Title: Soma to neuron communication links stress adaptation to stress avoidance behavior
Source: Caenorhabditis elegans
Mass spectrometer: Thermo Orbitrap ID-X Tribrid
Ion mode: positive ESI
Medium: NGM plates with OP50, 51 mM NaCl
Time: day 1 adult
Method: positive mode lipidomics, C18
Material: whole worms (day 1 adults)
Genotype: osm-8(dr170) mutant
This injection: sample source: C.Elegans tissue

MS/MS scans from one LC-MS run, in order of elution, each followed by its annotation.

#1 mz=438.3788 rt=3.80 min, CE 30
above 30% of base peak | 88.112; 89.059; 133.086; 239.148 [C10H23O6+]
10-30% | 57.070 [C4H9+]; 71.085 [C5H11+]; 85.101 [C6H13+]; 177.112
below 10% | 95.085 [C7H11+]; 109.101 [C8H13+]; 183.211 [C13H27+]; 195.121 [C8H19O5+]; 213.037; 393.478
Identity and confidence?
Composition C23H52NO6+; not identified further. Confidence 0.96.

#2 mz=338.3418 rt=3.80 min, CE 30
above 30% of base peak | 338.341 [precursor]
10-30% | 57.070 [C4H9+]; 69.070 [C5H9+]; 83.086 [C6H11+]; 97.101 [C7H13+]; 109.101 [C8H13+]; 111.117 [C8H15+]; 163.148 [C12H19+]; 303.305; 321.317
below 10% | 95.085 [C7H11+]; 103.988; 121.102 [C9H13+]; 123.116 [C9H15+]; 125.133 [C9H17+]; 128.107 [C7H14NO+]; 135.117 [C10H15+]; 137.132 [C10H17+]; 149.133 [C11H17+]; 152.974; 296.297
What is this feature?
Composition C22H44NO+; not identified further. Confidence 1.00.

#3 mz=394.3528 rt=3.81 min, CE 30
above 30% of base peak | 89.060; 133.086; 195.123 [C8H19O5+]
10-30% | 57.070 [C4H9+]; 71.086 [C5H11+]; 151.097 [C6H15O4+]; 377.327
Annotation?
Likely formula C21H44O5 ([M+NH4]+, ion C21H48NO5+). Class: Organooxygen compounds. Confidence 0.97.
Chance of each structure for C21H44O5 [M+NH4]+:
  2-[2-[2-(2-tridecoxyethoxy)ethoxy]ethoxy]ethanol, CCCCCCCCCCCCCOCCOCCOCCOCCO (30%)
  2-[2-[2-[2-(11-methyldodecoxy)ethoxy]ethoxy]ethoxy]ethanol, CC(C)CCCCCCCCCCOCCOCCOCCOCCO (5%)
  not listed (65%)

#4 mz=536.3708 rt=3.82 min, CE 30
above 30% of base peak | 104.107 [C5H14NO+]; 184.073 [C5H15NO4P+]
10-30% | 536.370 [precursor]
below 10% | 86.096 [C5H12N+]; 258.110; 353.304; 518.360 [C27H53NO6P+]
Best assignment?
Fragments are those of a lysophosphatidylcholine. Mass fits LPC 19:1, C27H54NO7P, as [M+H]+. Double-bond position and branching are not determined.

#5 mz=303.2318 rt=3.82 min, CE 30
above 30% of base peak | 303.232 [precursor]
10-30% | 95.085 [C7H11+]
below 10% | 57.070 [C4H9+]; 69.070 [C5H9+]; 71.085 [C5H11+]; 123.117 [C9H15+]; 145.102 [C11H13+]; 173.096 [C12H13O+]; 209.950
Annotation?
Composition C20H31O2+; not identified further. Confidence 0.97.

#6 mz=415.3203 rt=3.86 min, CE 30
above 30% of base peak | 119.085 [C9H11+]; 397.311 [C27H41O2+]
10-30% | 59.060; 95.086 [C7H11+]; 303.233; 415.323 [precursor]
below 10% | 273.774
What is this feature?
Composition C27H43O3+; not identified further. Confidence 1.00.
Chance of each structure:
  CC(CCCC(C)C1CCC2C3=CC=C4CC(O)CCC4(C)C3CCC21C)C(=O)O as [M+H]+ (7%)
  trihydroxycholestanoic acid, CC(CCCC(C)C1CCC2C3C(O)CC4CC(O)CCC4(C)C3CC(O)C12C)C(=O)O as [M+H-2H2O]+ (5%)
  not listed (88%)

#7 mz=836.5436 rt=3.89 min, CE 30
above 30% of base peak | 184.073 [C5H15NO4P+]
below 10% | 185.077; 653.442
What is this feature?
Likely formula C46H78NO10P ([M+H]+, ion C46H79NO10P+). Class: Glycerophospholipids. Confidence 0.92.

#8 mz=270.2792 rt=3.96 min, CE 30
above 30% of base peak | 270.278 [precursor]
10-30% | 71.085 [C5H11+]; 158.154 [C9H20NO+]
below 10% | 59.977; 174.155
What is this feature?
Composition C17H36NO+; not identified further. Confidence 0.99.
